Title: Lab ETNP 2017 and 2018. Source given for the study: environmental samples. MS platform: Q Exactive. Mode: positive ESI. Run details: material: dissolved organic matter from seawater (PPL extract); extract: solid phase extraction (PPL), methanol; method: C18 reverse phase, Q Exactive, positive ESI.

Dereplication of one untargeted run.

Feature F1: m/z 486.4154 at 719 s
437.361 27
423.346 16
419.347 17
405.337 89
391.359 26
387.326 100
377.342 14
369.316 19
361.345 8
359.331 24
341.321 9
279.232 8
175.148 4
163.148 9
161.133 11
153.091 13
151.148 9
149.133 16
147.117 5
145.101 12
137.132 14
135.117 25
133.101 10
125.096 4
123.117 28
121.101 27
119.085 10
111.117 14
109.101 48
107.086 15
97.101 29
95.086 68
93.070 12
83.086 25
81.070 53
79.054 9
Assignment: Likely formula C28H52O5 ([M+NH4]+, ion C28H56NO5+).
Annotated peaks: m/z 437.361 C27H49O4+ (CH7NO lost) | m/z 423.346 C26H47O4+ (C2H9NO lost) | m/z 405.337 C26H45O3+ (C2H11NO2 lost) | m/z 391.359 C26H47O2+ (C2H9NO3 lost) | m/z 387.326 C26H43O2+ (C2H13NO3 lost) | m/z 377.342 C25H45O2+ | m/z 369.316 C26H41O+ | m/z 361.345 C25H45O+ | m/z 359.331 C25H43O+ | m/z 341.321 C25H41+ | m/z 175.148 C13H19+ | m/z 163.148 C12H19+ | m/z 161.133 C12H17+ | m/z 153.091 C9H13O2+ | m/z 151.148 C11H19+ | m/z 149.133 C11H17+ | m/z 147.117 C11H15+ | m/z 145.101 C11H13+ | m/z 137.132 C10H17+ | m/z 135.117 C10H15+ | m/z 133.101 C10H13+ | m/z 125.096 C8H13O+ | m/z 123.117 C9H15+ | m/z 121.101 C9H13+ | m/z 119.085 C9H11+ | m/z 111.117 C8H15+ | m/z 109.101 C8H13+ | m/z 107.086 C8H11+ | m/z 97.101 C7H13+ | m/z 95.086 C7H11+ | m/z 93.070 C7H9+ | m/z 83.086 C6H11+ | m/z 81.070 C6H9+ | m/z 79.054 C6H7+

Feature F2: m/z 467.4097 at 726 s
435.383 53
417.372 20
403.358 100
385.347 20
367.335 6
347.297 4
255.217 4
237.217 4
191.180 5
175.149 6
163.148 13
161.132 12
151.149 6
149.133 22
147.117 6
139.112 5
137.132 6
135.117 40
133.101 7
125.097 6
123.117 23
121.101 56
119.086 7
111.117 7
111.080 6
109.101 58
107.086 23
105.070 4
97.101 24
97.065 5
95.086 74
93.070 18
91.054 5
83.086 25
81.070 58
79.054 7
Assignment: Likely formula C29H54O4 ([M+H]+, ion C29H55O4+). Class: Fatty Acyls.
Annotated peaks: m/z 435.383 C28H51O3+ (CH4O lost) | m/z 417.372 C28H49O2+ (CH6O2 lost) | m/z 403.358 C27H47O2+ (C2H8O2 lost) | m/z 385.347 C27H45O+ (C2H10O3 lost) | m/z 367.335 C27H43+ | m/z 191.180 C14H23+ | m/z 175.149 C13H19+ | m/z 163.148 C12H19+ | m/z 161.132 C12H17+ | m/z 151.149 C11H19+ | m/z 149.133 C11H17+ | m/z 147.117 C11H15+ | m/z 139.112 C9H15O+ | m/z 137.132 C10H17+ | m/z 135.117 C10H15+ | m/z 133.101 C10H13+ | m/z 125.097 C8H13O+ | m/z 123.117 C9H15+ | m/z 121.101 C9H13+ | m/z 119.086 C9H11+ | m/z 111.117 C8H15+ | m/z 111.080 C7H11O+ | m/z 109.101 C8H13+ | m/z 107.086 C8H11+ | m/z 105.070 C8H9+ | m/z 97.101 C7H13+ | m/z 97.065 C6H9O+ | m/z 95.086 C7H11+ | m/z 93.070 C7H9+ | m/z 91.054 C7H7+ | m/z 83.086 C6H11+ | m/z 81.070 C6H9+ | m/z 79.054 C6H7+

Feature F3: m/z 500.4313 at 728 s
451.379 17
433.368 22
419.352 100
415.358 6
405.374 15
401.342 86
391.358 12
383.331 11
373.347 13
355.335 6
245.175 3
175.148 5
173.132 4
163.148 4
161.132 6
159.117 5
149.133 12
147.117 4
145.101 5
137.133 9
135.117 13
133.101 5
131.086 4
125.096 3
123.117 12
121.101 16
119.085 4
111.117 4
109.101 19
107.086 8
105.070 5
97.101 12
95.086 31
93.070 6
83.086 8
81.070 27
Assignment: The ion is C29H58NO5+.
Annotated peaks: m/z 451.379 C28H51O4+ (CH7NO lost) | m/z 433.368 C28H49O3+ (CH9NO2 lost) | m/z 419.352 C27H47O3+ (C2H11NO2 lost) | m/z 415.358 C28H47O2+ (CH11NO3 lost) | m/z 405.374 C27H49O2+ (C2H9NO3 lost) | m/z 401.342 C27H45O2+ (C2H13NO3 lost) | m/z 391.358 C26H47O2+ | m/z 383.331 C27H43O+ | m/z 373.347 C26H45O+ | m/z 355.335 C26H43+ | m/z 175.148 C13H19+ | m/z 161.132 C12H17+ | m/z 159.117 C12H15+ | m/z 149.133 C11H17+ | m/z 147.117 C11H15+ | m/z 145.101 C11H13+ | m/z 137.133 C10H17+ | m/z 135.117 C10H15+ | m/z 133.101 C10H13+ | m/z 123.117 C9H15+ | m/z 121.101 C9H13+ | m/z 119.085 C9H11+ | m/z 111.117 C8H15+ | m/z 109.101 C8H13+ | m/z 107.086 C8H11+ | m/z 105.070 C8H9+ | m/z 97.101 C7H13+ | m/z 95.086 C7H11+ | m/z 93.070 C7H9+ | m/z 83.086 C6H11+ | m/z 81.070 C6H9+

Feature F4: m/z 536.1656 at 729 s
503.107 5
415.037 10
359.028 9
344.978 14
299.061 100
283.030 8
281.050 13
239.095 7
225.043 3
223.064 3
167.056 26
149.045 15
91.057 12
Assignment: No annotation.

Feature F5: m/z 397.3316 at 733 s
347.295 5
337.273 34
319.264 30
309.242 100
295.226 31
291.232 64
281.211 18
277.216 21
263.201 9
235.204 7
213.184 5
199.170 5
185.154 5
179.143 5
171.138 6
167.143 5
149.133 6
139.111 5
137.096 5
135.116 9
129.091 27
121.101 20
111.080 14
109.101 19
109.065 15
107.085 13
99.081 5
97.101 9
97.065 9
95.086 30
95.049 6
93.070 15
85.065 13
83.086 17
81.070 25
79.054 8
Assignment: The ion is C24H45O4+.
Annotated peaks: m/z 347.295 C23H39O2+ (CH6O2 lost) | m/z 337.273 C21H37O3+ (C3H8O lost) | m/z 319.264 C21H35O2+ (C3H10O2 lost) | m/z 309.242 C19H33O3+ (C5H12O lost) | m/z 295.226 C18H31O3+ | m/z 281.211 C17H29O3+ | m/z 213.184 C13H25O2+ | m/z 199.170 C12H23O2+ | m/z 185.154 C11H21O2+ | m/z 179.143 C12H19O+ | m/z 171.138 C10H19O2+ | m/z 167.143 C11H19O+ | m/z 149.133 C11H17+ | m/z 139.111 C9H15O+ | m/z 137.096 C9H13O+ | m/z 135.116 C10H15+ | m/z 129.091 C7H13O2+ | m/z 121.101 C9H13+ | m/z 111.080 C7H11O+ | m/z 109.101 C8H13+ | m/z 109.065 C7H9O+ | m/z 107.085 C8H11+ | m/z 99.081 C6H11O+ | m/z 97.101 C7H13+ | m/z 97.065 C6H9O+ | m/z 95.086 C7H11+ | m/z 95.049 C6H7O+ | m/z 93.070 C7H9+ | m/z 85.065 C5H9O+ | m/z 83.086 C6H11+ | m/z 81.070 C6H9+ | m/z 79.054 C6H7+

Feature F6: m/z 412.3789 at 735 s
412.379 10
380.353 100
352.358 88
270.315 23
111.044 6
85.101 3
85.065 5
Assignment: Likely formula C25H49NO3 ([M+H]+, ion C25H50NO3+). Class: Fatty Acyls.
Possible structures for C25H49NO3 [M+H]+ (probability): CCCCCCCCCCCCCCCCCCNC(=O)CCCCC(=O)OC (in silico): 0.07 | CCCCCCCCCCCCCCCCCCNC(=O)CCCCCC(=O)O (in silico): 0.05 | none of these: 0.88
Annotated peaks: m/z 412.379 C25H50NO3+ (precursor) | m/z 380.353 C24H46NO2+ (CH4O lost) | m/z 352.358 C23H46NO+ (C2H4O2 lost) | m/z 270.315 C18H40N+ | m/z 111.044 C6H7O2+ | m/z 85.065 C5H9O+

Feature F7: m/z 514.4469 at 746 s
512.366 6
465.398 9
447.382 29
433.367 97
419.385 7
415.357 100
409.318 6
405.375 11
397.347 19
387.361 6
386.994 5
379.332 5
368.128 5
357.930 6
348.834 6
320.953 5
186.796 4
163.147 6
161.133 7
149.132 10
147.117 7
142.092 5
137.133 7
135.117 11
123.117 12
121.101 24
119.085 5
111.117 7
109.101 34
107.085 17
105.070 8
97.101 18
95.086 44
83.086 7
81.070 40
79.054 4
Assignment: Likely formula C30H56O5 ([M+NH4]+, ion C30H60NO5+).
Annotated peaks: m/z 447.382 C29H51O3+ (CH9NO2 lost) | m/z 433.367 C28H49O3+ (C2H11NO2 lost) | m/z 415.357 C28H47O2+ (C2H13NO3 lost) | m/z 405.375 C27H49O2+ | m/z 397.347 C28H45O+ | m/z 387.361 C27H47O+ | m/z 163.147 C12H19+ | m/z 161.133 C12H17+ | m/z 149.132 C11H17+ | m/z 147.117 C11H15+ | m/z 137.133 C10H17+ | m/z 135.117 C10H15+ | m/z 123.117 C9H15+ | m/z 121.101 C9H13+ | m/z 119.085 C9H11+ | m/z 111.117 C8H15+ | m/z 109.101 C8H13+ | m/z 107.085 C8H11+ | m/z 105.070 C8H9+ | m/z 97.101 C7H13+ | m/z 95.086 C7H11+ | m/z 83.086 C6H11+ | m/z 81.070 C6H9+ | m/z 79.054 C6H7+

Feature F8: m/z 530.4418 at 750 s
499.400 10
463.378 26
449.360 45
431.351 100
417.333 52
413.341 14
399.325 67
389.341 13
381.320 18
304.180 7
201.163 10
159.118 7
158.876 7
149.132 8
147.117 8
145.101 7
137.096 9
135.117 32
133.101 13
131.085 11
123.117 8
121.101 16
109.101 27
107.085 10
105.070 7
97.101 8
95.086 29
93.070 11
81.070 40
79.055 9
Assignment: Likely formula C30H56O6 ([M+NH4]+, ion C30H60NO6+). Class: Fatty Acyls.
Annotated peaks: m/z 499.400 C29H55O6+ (CH5N lost) | m/z 463.378 C29H51O4+ (CH9NO2 lost) | m/z 431.351 C28H47O3+ (C2H13NO3 lost) | m/z 413.341 C28H45O2+ | m/z 399.325 C27H43O2+ | m/z 149.132 C11H17+ | m/z 147.117 C11H15+ | m/z 145.101 C11H13+ | m/z 137.096 C9H13O+ | m/z 135.117 C10H15+ | m/z 133.101 C10H13+ | m/z 131.085 C10H11+ | m/z 123.117 C9H15+ | m/z 121.101 C9H13+ | m/z 109.101 C8H13+ | m/z 107.085 C8H11+ | m/z 105.070 C8H9+ | m/z 97.101 C7H13+ | m/z 95.086 C7H11+ | m/z 93.070 C7H9+ | m/z 81.070 C6H9+ | m/z 79.055 C6H7+
